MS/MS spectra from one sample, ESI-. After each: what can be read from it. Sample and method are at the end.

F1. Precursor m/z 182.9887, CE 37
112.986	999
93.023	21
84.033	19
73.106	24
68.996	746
The ion is C3HF6O2-. Observed at 16.6 min.
Assigned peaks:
  68.996: CF3-
  112.986: C2F3O2- loss of CHF3

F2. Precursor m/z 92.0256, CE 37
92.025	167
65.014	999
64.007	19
The ion is C4H2N3-. May be an in-source fragment. Observed at 16.6 min.
Assigned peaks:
  65.014: C3HN2- loss of HCN
  92.025: C4H2N3- (precursor)

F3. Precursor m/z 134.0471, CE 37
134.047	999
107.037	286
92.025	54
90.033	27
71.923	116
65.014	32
The ion is C5H4N5-. Observed at 16.7 min.
Assigned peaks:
  65.014: C3HN2- loss of C2H3N3
  92.025: C4H2N3- loss of CH2N2
  107.037: C4H3N4- loss of HCN
  134.047: C5H4N5- (precursor)

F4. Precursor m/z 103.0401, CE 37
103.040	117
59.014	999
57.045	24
The ion is C4H7O3-. Observed at 16.7 min.
Assigned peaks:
  59.014: C2H3O2- loss of C2H4O
  103.040: C4H7O3- (precursor)

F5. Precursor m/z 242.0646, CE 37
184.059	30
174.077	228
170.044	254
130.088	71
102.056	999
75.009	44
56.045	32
C8H13NNaO6-; most likely C7H13NO4 as [M-H+HCOONa]-. No structure assigned. This ion alone may not settle the call. Observed at 16.7 min.
Assigned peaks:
  75.009: C2H3O3-
  102.056: C4H8NO2-
  130.088: C6H12NO2-
  170.044: C5H9NNaO4- loss of C3H4O2
  174.077: C7H12NO4- loss of CHNaO2

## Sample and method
Organism or sample type: Mus musculus
Instrument: Thermo Q Exactive Plus Orbitrap
Study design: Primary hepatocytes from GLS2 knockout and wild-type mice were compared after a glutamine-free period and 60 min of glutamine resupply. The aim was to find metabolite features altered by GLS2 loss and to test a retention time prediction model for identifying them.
Genotype: GLS2 knockout
Treatment: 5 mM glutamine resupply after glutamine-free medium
Time: 60 min after glutamine
Material: primary hepatocytes
This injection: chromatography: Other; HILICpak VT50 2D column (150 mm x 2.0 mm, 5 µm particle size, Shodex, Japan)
Project: GLS2KO vs WT mouse hepatocytes
